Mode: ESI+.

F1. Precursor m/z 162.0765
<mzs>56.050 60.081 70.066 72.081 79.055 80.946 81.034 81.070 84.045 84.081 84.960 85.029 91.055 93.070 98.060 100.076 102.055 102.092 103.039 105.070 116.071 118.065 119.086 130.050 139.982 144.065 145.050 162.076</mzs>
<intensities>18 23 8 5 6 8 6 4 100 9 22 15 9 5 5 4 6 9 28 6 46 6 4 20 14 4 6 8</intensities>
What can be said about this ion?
The ion is C6H12NO4+. It comes off at 1.0 min.

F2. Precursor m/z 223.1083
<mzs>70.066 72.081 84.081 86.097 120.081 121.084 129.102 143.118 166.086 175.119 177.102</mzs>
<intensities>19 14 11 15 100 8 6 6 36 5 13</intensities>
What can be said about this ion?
Level 3: C11H14N2O3 | [M+H]+ | Glycyl-L-phenylalanine or isomer | O=C(O)C(Cc1ccccc1)NC(=O)CN. It comes off at 1.0 min.

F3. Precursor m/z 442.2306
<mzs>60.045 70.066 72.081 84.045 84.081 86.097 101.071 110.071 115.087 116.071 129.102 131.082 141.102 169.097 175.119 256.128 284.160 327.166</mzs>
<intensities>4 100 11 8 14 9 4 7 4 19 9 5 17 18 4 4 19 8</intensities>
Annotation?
Ion C19H32N5O7+, likely [M+H]+ of C19H31N5O7; structure open. It comes off at 1.0 min.

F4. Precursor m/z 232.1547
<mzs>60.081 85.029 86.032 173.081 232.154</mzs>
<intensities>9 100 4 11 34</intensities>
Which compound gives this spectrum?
[M+H]+ of CAR 4:0, C11H21NO4; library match, given at the level the spectrum supports. It comes off at 1.1 min.

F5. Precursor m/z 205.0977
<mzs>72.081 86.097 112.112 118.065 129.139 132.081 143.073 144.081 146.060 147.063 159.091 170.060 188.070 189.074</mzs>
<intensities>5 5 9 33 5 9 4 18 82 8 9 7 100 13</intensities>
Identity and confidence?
Neutral formula C11H12N2O2 ([M+H]+); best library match Tryptophan, SMILES NC(Cc1c[nH]c2ccccc12)C(=O)O. The isomer O=C(O)CNCc1c[nH]c2ccccc12 fits about as well. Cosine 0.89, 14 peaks. It comes off at 1.1 min.

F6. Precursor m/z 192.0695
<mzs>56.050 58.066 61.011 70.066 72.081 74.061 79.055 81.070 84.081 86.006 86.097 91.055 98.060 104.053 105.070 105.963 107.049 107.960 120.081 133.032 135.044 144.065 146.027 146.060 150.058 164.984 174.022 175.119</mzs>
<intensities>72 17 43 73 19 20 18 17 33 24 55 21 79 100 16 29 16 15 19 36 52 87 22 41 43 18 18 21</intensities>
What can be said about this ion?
Formula C7H13NO3S, ion [M+H]+. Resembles N-acetyl-dl-methionine (CSCCC(NC(C)=O)C(=O)O) but not peak for peak; possibly an isomer. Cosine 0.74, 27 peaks. It comes off at 1.1 min.

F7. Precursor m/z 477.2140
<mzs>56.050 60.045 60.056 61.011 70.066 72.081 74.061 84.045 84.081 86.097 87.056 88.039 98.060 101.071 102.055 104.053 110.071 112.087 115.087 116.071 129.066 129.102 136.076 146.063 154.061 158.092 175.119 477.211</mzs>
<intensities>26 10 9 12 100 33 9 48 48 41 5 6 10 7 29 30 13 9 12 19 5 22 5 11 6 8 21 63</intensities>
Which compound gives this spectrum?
Ion C18H33N6O7S+, likely [M+H]+ of C18H32N6O7S; structure open. It comes off at 1.1 min.
Chance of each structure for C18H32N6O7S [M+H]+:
  CSCCC(NC(C)=O)C(=O)NC(CCC(=O)O)C(=O)NC(CCCNC(=N)N)C(=O)O (in silico), p=0.11
  something else, p=0.89

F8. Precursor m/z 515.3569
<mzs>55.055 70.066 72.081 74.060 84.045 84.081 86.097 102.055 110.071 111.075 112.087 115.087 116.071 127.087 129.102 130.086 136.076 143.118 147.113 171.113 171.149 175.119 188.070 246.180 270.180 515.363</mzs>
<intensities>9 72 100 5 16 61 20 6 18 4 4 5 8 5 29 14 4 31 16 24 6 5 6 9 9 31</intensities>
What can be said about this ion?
The ion is C24H47N6O6+. It comes off at 1.2 min.

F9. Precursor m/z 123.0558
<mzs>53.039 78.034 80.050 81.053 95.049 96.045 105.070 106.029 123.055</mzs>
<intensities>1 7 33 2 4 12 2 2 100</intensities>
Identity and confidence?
Neutral formula C6H6N2O ([M+H]+); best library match Nicotinamide, SMILES NC(=O)c1cccnc1. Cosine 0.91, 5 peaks. It comes off at 1.2 min.

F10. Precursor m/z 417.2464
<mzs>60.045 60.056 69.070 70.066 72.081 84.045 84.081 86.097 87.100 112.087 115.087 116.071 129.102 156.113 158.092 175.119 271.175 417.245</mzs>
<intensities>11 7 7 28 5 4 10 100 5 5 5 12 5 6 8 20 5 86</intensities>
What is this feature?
Ion C17H33N6O6+, likely [M+H]+ of C17H32N6O6; structure open. It comes off at 1.2 min.

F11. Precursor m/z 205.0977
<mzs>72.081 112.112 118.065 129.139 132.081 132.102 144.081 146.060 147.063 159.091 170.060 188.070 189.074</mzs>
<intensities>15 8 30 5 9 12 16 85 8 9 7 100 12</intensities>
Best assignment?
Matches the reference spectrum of Tryptophan. Formula C11H12N2O2, ion [M+H]+, structure c1(CC(N)C(=O)O)c[nH]c2ccccc12. The spectrum does not separate it from O=C(O)CNCc1c[nH]c2ccccc12. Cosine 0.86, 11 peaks. It comes off at 1.3 min.

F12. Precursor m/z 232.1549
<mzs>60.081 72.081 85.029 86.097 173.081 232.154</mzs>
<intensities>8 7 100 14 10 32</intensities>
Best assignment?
Lipid CAR 4:0 (C11H21NO4, [M+H]+), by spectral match. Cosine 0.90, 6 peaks. It comes off at 1.3 min.

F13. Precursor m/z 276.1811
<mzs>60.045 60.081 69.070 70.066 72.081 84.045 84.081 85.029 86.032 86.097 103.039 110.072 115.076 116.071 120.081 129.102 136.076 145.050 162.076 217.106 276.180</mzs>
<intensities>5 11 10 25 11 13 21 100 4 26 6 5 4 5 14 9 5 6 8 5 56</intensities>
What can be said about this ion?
Lipid: CAR 6:0;O (C13H25NO5, [M+H]+). It comes off at 1.3 min.

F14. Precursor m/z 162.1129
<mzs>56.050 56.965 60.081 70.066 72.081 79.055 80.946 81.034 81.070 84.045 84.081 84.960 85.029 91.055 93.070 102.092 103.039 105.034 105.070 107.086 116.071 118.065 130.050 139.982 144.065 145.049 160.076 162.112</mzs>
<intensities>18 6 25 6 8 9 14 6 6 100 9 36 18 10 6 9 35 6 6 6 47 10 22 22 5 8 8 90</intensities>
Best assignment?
The ion is C7H16NO3+. It comes off at 1.3 min.

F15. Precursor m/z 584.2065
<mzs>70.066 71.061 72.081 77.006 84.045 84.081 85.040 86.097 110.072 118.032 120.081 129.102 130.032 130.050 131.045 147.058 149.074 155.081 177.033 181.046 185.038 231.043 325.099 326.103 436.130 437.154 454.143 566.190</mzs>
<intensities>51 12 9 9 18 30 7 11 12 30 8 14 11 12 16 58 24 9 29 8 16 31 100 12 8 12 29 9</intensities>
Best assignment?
Ion C21H38N5O10S2+, likely [M+H]+ of C21H37N5O10S2; structure open. It comes off at 1.4 min.
Chance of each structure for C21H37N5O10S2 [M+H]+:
  CC(C)(CO)C(O)C(=O)NCCC(=O)NCCSSCC(NC(=O)CCC(N)C(=O)O)C(=O)NCC(=O)O (in silico), p=0.23
  something else, p=0.77

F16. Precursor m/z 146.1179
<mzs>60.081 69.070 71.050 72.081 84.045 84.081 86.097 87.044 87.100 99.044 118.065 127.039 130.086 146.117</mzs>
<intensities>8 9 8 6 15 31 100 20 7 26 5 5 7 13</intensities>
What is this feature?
The ion is C7H16NO2+. It comes off at 1.4 min.

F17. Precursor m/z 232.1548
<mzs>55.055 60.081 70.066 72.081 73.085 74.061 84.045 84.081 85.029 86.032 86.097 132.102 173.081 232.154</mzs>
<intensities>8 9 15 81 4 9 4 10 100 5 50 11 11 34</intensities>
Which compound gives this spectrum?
Level 3: CAR 4:0 | C11H21NO4 | [M+H]+. It comes off at 1.4 min.

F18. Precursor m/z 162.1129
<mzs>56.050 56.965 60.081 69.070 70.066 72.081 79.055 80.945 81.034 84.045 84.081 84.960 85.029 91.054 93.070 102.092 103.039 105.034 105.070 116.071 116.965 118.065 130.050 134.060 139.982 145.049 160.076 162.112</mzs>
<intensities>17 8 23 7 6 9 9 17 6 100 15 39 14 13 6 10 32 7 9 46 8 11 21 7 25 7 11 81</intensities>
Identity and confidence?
The ion is C7H16NO3+. It comes off at 1.5 min.

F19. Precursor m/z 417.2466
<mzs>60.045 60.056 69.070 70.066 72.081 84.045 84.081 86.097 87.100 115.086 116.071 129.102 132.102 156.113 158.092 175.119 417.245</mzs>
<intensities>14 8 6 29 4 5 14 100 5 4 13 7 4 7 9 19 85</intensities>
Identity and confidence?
Ion C17H33N6O6+, likely [M+H]+ of C17H32N6O6; structure open. It comes off at 1.5 min.

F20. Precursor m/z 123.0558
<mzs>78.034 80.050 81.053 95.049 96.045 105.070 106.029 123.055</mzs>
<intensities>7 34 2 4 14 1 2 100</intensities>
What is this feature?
Nicotinamide, C6H6N2O, [M+H]+, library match (level 2). SMILES NC(=O)c1cccnc1 Could also be Isonicotinamide (NC(=O)c1ccncc1). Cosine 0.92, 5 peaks. It comes off at 1.5 min.

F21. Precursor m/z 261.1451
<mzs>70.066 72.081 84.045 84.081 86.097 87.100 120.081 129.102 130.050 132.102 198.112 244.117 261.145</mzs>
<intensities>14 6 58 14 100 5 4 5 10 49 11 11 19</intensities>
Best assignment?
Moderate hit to gamma-Glutamylleucine, CC(C)CC(NC(=O)CCC(N)C(=O)O)C(=O)O; C11H20N2O5 as [M+H]+. The formula is firmer than the structure. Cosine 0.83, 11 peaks. It comes off at 1.5 min.

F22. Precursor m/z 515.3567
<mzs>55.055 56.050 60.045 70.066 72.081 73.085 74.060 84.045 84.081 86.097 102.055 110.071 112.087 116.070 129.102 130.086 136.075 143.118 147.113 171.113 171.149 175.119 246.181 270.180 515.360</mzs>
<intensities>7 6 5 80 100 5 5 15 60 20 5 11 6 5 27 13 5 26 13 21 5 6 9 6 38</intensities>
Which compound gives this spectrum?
The ion is C24H47N6O6+. It comes off at 1.6 min.

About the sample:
Organism or sample type: Mus musculus
Instrument: Q Exactive Plus
Preparation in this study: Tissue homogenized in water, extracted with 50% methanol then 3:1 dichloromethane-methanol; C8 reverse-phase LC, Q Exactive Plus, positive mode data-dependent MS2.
This injection: material: large intestine tissue; health: acute Chagas disease (T. cruzi infected); intestine segment position: B; time: 10 days of treatment; treatment: carnitine
Study: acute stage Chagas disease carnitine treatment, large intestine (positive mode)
